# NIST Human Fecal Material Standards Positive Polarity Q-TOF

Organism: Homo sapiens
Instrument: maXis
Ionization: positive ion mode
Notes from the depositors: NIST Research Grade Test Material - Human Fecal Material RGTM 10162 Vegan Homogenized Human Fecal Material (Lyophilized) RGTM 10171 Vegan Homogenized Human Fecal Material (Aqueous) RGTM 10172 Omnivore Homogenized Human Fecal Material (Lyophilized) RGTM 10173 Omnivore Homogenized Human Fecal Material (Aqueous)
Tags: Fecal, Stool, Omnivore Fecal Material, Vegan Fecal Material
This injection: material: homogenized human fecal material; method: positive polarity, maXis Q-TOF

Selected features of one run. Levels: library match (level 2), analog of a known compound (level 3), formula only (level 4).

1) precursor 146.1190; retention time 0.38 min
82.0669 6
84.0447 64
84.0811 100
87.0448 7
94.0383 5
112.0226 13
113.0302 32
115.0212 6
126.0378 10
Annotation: Composition C7H16NO2+; not identified further.
Fragment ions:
82.0669 C5H8N+ (C2H8O2 lost)
84.0447 C4H6NO+ (C3H10O lost)
84.0811 C5H10N+ (C2H6O2 lost)
87.0448 C4H7O2+ (C3H9N lost)

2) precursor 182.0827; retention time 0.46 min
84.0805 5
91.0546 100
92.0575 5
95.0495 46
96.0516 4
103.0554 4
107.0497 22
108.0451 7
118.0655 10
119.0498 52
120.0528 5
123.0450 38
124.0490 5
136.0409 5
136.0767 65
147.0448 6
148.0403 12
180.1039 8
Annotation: [M+H]+ of C9H11NO3. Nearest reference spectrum Tyrosine, NC(Cc1ccc(O)cc1)C(=O)O; the fit is partial, so an isomer is as likely. Class: Organic acids and derivatives / Carboxylic acids and derivatives.
Fragment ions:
91.0546 C7H7+ (C2H5NO3 lost)
95.0495 C6H7O+ (C3H5NO2 lost)
103.0554 C8H7+ (CH5NO3 lost)
107.0497 C7H7O+ (C2H5NO2 lost)
118.0655 C8H8N+ (CH2O2 + H2O lost)
119.0498 C8H7O+ (CH5NO2 lost)
123.0450 C7H7O2+ (C2H5NO lost)
136.0767 C8H10NO+ (CH2O2 lost)
147.0448 C9H7O2+ (H2O + NH3 lost)

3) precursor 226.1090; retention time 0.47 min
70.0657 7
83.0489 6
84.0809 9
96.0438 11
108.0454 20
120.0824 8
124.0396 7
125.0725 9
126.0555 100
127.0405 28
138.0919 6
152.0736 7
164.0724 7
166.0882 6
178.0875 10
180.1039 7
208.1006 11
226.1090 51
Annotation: Likely formula C11H15NO4 ([M+H]+, ion C11H16NO4+).
Fragment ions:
70.0657 C4H8N+
83.0489 C5H7O+
84.0809 C5H10N+
96.0438 C5H6NO+
108.0454 C6H6NO+
120.0824 C8H10N+
124.0396 C6H6NO2+
126.0555 C6H8NO2+
127.0405 C6H7O3+ (C5H9NO lost)
138.0919 C8H12NO+ (C3H4O3 lost)
164.0724 C9H10NO2+ (C2H6O2 lost)
166.0882 C9H12NO2+ (C2H4O2 lost)
178.0875 C10H12NO2+ (CH4O2 lost)
180.1039 C10H14NO2+ (CH2O2 lost)
208.1006 C11H14NO3+ (H2O lost)
226.1090 C11H16NO4+ (precursor)

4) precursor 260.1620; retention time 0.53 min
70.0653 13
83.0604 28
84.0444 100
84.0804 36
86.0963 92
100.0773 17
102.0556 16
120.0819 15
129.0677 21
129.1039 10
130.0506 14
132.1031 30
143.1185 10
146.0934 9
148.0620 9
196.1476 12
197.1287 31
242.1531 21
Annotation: Likely formula C11H21N3O4 ([M+H]+, ion C11H22N3O4+). Likely class: Carboxylic acids and derivatives.
Fragment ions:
70.0653 C4H8N+
83.0604 C4H7N2+
84.0444 C4H6NO+
84.0804 C5H10N+
86.0963 C5H12N+
100.0773 C5H10NO+
102.0556 C4H8NO2+
120.0819 C8H10N+
129.0677 C5H9N2O2+
129.1039 C6H13N2O+
130.0506 C5H8NO3+
132.1031 C6H14NO2+
143.1185 C7H15N2O+
146.0934 C5H12N3O2+
148.0620 C5H10NO4+
196.1476 C10H18N3O+ (CH2O2 + H2O lost)
197.1287 C10H17N2O2+ (CH5NO2 lost)
242.1531 C11H20N3O3+ (H2O lost)
Candidates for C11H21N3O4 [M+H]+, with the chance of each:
Gln-Leu, CC(C)CC(NC(=O)C(N)CCC(N)=O)C(=O)O: 0.54
Gln-Ile, CCC(C)C(NC(=O)C(N)CCC(N)=O)C(=O)O: 0.05
something else: 0.41

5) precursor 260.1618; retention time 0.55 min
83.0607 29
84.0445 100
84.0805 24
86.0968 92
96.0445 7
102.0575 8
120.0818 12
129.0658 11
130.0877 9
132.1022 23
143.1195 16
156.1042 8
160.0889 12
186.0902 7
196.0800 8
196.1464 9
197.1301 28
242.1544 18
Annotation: Likely formula C11H21N3O4 ([M+H]+, ion C11H22N3O4+). Likely class: Carboxylic acids and derivatives.
Fragment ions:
83.0607 C4H7N2+
84.0445 C4H6NO+
84.0805 C5H10N+
86.0968 C5H12N+
96.0445 C5H6NO+
102.0575 C4H8NO2+
120.0818 C8H10N+
129.0658 C5H9N2O2+
130.0877 C6H12NO2+
132.1022 C6H14NO2+
143.1195 C7H15N2O+
156.1042 C8H14NO2+
160.0889 C9H10N3+
196.1464 C10H18N3O+ (CH2O2 + H2O lost)
197.1301 C10H17N2O2+ (CH5NO2 lost)
242.1544 C11H20N3O3+ (H2O lost)
Candidates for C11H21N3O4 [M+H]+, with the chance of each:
Gln-Leu, CC(C)CC(NC(=O)C(N)CCC(N)=O)C(=O)O: 0.54
Gln-Ile, CCC(C)C(NC(=O)C(N)CCC(N)=O)C(=O)O: 0.05
something else: 0.41
